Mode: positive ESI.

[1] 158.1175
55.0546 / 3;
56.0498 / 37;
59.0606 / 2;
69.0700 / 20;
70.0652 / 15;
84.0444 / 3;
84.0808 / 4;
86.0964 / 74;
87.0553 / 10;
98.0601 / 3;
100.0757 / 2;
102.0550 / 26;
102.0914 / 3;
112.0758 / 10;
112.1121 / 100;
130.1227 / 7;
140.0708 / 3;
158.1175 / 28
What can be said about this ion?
Peaks explained: 112.1121 C7H14N+, 102.0550 C4H8NO2+, 86.0964 C5H12N+, 56.0498 C3H6N+. Ion C8H16NO2+, likely [M+H]+ of C8H15NO2; structure open. Class: Carboxylic acids and derivatives. Observed at 253 s.
Chance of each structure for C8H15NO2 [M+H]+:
  2-(ethenylamino)-4-methylpentanoic acid, C=CNC(CC(C)C)C(=O)O (0.13)
  2-methyl-4-(2-methylpropyl)-1,3-oxazolidin-5-one, CC(C)CC1NC(C)OC1=O (0.04)
  not listed (0.83)

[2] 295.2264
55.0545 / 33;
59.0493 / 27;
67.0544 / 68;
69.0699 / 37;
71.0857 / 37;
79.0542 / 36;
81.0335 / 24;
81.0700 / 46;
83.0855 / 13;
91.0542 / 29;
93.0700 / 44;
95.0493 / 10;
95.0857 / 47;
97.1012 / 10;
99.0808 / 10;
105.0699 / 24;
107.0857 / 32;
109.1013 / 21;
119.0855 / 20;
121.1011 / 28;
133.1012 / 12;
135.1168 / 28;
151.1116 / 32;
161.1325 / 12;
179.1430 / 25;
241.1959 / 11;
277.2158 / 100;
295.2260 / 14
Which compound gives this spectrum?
Main product ions: 277.2158 C18H29O2+, 67.0544 C5H7+. The ion is C18H31O3+. Observed at 253 s.

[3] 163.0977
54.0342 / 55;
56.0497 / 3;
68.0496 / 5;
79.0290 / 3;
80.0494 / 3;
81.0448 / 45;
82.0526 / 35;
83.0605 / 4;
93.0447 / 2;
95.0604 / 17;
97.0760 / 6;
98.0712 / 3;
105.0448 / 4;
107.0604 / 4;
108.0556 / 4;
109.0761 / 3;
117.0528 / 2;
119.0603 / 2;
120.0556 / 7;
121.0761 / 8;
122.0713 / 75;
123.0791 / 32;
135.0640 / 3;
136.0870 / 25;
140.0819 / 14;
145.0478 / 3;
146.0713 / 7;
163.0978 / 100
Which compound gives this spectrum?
Fragment formulas: 136.0870 C7H10N3+, 122.0713 C6H8N3+, 81.0448 C4H5N2+, 54.0342 C3H4N+. The ion is C8H11N4+. Observed at 254 s.

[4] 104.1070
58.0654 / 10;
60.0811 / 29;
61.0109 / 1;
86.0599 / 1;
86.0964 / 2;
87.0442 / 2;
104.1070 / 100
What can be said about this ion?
Fragments: 86.0964 C5H12N+, 60.0811 C3H10N+, 58.0654 C3H8N+. The ion is C5H14NO+. Class: Organonitrogen compounds. Observed at 255 s.

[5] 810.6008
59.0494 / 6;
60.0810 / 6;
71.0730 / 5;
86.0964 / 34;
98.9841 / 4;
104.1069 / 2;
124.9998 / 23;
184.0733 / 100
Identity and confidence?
Assigned ions: 184.0733 C5H15NO4P+, 124.9998 C2H6O4P+, 98.9841 H4O4P+, 86.0964 C5H12N+, 60.0810 C3H10N+, 59.0494 C3H7O+. Lipid: PC 38:4 (C46H84NO8P, [M+H]+). Observed at 256 s.

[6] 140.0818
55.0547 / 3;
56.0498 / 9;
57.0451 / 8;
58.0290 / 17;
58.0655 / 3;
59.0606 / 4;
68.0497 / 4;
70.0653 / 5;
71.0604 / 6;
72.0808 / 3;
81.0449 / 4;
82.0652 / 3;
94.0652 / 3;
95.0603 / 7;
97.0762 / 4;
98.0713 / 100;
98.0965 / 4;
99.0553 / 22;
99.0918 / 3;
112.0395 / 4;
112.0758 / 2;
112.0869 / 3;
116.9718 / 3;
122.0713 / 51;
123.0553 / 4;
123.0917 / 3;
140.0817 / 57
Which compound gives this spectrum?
Fragment formulas: 122.0713 C6H8N3+, 99.0553 C4H7N2O+, 98.0713 C4H8N3+, 58.0290 C2H4NO+. The ion is C6H10N3O+. Observed at 257 s.

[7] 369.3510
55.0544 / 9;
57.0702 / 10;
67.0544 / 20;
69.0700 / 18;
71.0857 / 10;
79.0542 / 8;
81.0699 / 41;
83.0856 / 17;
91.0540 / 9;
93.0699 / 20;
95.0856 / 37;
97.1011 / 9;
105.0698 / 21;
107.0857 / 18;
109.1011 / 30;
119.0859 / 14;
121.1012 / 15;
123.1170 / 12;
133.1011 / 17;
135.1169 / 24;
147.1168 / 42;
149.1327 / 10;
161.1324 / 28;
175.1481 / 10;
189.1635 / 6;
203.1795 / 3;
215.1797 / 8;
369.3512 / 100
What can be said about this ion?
Fragments: 161.1324 C12H17+, 147.1168 C11H15+, 135.1169 C10H15+, 109.1011 C8H13+, 95.0856 C7H11+, 81.0699 C6H9+. The ion is C27H45+. Class: Steroids and steroid derivatives. Observed at 258 s.

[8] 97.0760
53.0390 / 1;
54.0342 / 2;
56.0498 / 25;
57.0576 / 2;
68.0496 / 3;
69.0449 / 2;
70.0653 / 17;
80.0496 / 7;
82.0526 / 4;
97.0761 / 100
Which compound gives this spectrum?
Main product ions: 70.0653 C4H8N+, 56.0498 C3H6N+. The ion is C5H9N2+. Observed at 259 s.

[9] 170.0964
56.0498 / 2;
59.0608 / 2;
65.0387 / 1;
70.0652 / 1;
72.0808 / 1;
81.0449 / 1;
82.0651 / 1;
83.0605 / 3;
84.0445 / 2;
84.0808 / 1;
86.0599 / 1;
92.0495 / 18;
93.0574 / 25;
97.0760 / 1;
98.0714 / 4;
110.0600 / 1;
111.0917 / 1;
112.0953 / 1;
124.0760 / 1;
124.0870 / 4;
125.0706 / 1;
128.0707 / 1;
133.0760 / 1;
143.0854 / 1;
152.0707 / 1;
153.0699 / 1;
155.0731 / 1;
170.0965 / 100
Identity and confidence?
Peaks explained: 92.0495 C6H6N+, 65.0387 C5H5+, 56.0498 C3H6N+. The ion is C12H12N+. Class: Benzene and substituted derivatives. Observed at 260 s.

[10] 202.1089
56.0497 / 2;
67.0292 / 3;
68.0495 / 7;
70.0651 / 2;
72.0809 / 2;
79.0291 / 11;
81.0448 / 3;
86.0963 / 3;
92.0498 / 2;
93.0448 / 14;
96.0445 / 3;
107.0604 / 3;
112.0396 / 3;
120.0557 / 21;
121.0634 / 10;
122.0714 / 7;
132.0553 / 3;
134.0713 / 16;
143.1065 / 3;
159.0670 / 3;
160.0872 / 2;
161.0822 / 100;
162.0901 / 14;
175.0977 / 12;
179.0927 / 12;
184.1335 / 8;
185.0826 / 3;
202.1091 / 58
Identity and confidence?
The ion is C10H12N5+. Observed at 260 s.

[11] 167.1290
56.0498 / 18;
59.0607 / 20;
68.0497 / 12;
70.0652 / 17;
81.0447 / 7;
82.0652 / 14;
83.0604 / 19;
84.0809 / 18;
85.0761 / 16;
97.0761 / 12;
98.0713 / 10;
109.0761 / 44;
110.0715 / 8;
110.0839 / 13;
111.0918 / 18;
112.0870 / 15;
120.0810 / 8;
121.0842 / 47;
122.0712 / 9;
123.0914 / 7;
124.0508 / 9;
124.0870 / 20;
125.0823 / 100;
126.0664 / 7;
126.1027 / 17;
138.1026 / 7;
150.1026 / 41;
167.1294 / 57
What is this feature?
Fragment formulas: 150.1026 C8H12N3+, 125.0823 C5H9N4+, 109.0761 C6H9N2+. The ion is C8H15N4+. Observed at 261 s.

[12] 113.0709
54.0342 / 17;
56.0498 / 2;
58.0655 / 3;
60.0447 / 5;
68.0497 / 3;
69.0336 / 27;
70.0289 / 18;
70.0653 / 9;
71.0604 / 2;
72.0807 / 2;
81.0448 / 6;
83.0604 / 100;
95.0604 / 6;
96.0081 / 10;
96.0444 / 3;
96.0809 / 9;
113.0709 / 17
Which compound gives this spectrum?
Fragments: 83.0604 C4H7N2+, 70.0289 C3H4NO+, 69.0336 C4H5O+, 54.0342 C3H4N+. Ion C5H9N2O+, likely [M+H]+ of C5H8N2O; structure open. Observed at 262 s.
Chance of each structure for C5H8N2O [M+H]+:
  2H-pyrimidin-1-ylmethanol, OCN1C=CC=NC1 (0.13)
  not listed (0.87)

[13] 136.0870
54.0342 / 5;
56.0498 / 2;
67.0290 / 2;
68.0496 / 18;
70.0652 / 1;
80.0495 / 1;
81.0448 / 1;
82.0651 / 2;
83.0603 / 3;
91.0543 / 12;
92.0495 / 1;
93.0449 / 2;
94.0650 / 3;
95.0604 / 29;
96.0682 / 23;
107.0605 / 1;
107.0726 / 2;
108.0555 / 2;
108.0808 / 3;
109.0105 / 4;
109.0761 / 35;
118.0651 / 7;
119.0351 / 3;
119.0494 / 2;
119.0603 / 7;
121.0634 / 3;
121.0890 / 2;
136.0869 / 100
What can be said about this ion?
Assigned ions: 109.0761 C6H9N2+, 95.0604 C5H7N2+, 68.0496 C4H6N+. The ion is C7H10N3+. Observed at 263 s.

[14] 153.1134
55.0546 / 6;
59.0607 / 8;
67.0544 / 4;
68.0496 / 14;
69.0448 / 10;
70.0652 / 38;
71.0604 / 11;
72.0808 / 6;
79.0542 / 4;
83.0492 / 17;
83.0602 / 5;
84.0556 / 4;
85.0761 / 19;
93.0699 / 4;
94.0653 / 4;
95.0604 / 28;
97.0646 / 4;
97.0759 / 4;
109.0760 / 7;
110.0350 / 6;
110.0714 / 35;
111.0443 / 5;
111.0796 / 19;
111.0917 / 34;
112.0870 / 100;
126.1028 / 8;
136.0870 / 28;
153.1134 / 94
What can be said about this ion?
The ion is C7H13N4+. Observed at 263 s.

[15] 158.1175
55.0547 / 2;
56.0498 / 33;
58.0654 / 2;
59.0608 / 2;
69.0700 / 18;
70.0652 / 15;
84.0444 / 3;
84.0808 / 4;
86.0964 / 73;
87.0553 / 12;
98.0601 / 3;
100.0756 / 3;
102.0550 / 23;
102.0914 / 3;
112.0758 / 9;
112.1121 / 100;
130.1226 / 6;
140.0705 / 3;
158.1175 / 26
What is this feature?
Fragments: 112.1121 C7H14N+, 102.0550 C4H8NO2+, 86.0964 C5H12N+, 70.0652 C4H8N+, 69.0700 C5H9+, 56.0498 C3H6N+. Ion C8H16NO2+, likely [M+H]+ of C8H15NO2; structure open. Class: Carboxylic acids and derivatives. Observed at 264 s.
Chance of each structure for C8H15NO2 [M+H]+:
  2-(ethenylamino)-4-methylpentanoic acid, C=CNC(CC(C)C)C(=O)O (0.13)
  2-methyl-4-(2-methylpropyl)-1,3-oxazolidin-5-one, CC(C)CC1NC(C)OC1=O (0.04)
  not listed (0.83)

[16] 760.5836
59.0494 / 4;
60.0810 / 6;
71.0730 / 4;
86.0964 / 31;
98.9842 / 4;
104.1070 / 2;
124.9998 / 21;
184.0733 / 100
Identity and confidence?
Peaks explained: 184.0733 C5H15NO4P+, 124.9998 C2H6O4P+, 86.0964 C5H12N+, 60.0810 C3H10N+. [M+H]+ of PC 34:1, C42H82NO8P (rule-based lipid annotation). Observed at 265 s.

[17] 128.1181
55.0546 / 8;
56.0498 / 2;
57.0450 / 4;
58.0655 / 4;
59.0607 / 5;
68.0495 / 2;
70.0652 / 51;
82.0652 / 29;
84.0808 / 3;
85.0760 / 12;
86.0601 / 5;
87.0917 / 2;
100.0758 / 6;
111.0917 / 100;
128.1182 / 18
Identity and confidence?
Peaks explained: 111.0917 C6H11N2+, 82.0652 C5H8N+, 70.0652 C4H8N+. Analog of 2-(Piperazin-1-yl)ethanamine (NCCN1CCNCC1); mass difference -2.0157, -H2. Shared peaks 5, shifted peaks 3. Likely C6H13N3, observed as [M+H]+. The link is tentative. Observed at 266 s.

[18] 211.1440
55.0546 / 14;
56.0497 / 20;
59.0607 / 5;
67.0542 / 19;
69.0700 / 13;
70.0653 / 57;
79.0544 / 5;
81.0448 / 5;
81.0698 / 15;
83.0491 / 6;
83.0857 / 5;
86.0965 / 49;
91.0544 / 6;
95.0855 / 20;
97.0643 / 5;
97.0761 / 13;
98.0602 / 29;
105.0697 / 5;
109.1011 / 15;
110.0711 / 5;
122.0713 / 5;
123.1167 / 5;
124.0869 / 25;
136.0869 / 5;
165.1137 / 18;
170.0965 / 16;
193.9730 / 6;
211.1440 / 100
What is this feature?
Peaks explained: 98.0602 C5H8NO+, 86.0965 C5H12N+, 70.0653 C4H8N+, 56.0497 C3H6N+. The ion is C11H19N2O2+. Class: Carboxylic acids and derivatives. Observed at 266 s.
Chance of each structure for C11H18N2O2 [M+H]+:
  Cyclo(proline-leucine), CC(C)CC1NC(=O)C2CCCN2C1=O (0.22)
  not listed (0.78)

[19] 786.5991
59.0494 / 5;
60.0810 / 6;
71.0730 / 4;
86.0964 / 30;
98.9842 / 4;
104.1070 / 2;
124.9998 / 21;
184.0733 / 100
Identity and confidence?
Fragment formulas: 184.0733 C5H15NO4P+, 124.9998 C2H6O4P+, 86.0964 C5H12N+. Fragments are those of a phosphatidylcholine. Mass fits PC 36:2, C44H84NO8P, as [M+H]+. Observed at 266 s.

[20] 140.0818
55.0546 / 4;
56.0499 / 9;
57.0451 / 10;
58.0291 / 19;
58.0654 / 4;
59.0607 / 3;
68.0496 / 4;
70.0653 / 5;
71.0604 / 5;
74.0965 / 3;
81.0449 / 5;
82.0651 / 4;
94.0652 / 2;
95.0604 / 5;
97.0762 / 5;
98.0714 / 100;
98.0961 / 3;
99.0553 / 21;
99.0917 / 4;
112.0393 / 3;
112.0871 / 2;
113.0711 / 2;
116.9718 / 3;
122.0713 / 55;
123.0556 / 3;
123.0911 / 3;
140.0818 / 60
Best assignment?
Fragment formulas: 122.0713 C6H8N3+, 99.0553 C4H7N2O+, 98.0714 C4H8N3+, 58.0291 C2H4NO+. The ion is C6H10N3O+. Observed at 267 s.

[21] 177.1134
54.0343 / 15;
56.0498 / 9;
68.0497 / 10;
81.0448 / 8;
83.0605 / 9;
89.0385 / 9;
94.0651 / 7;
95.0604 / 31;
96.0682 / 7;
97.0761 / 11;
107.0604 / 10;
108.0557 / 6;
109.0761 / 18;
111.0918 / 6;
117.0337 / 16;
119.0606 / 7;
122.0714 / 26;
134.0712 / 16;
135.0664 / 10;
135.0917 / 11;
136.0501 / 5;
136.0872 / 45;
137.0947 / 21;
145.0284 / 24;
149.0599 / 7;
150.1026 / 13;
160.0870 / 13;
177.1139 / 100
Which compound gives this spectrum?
The ion is C9H13N4+. Observed at 267 s.

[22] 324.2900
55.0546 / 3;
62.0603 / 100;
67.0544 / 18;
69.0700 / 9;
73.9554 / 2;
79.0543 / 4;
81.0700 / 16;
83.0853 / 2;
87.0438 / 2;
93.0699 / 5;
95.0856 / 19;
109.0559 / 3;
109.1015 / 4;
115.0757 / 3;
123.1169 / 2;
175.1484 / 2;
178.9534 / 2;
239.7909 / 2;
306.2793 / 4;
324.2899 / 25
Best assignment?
Main product ions: 95.0856 C7H11+, 81.0700 C6H9+, 67.0544 C5H7+, 62.0603 C2H8NO+. [M+H]+ of NAE 18:2, C20H37NO2. Observed at 268 s.

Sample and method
Organism or sample type: Mus musculus
Acquired on: Q Exactive
Method: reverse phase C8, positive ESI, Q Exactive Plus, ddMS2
Treatment: uninfected control
Material: colon contents
Time: 12 days post infection
Project: Mice GIMap Large-Intestine Positive
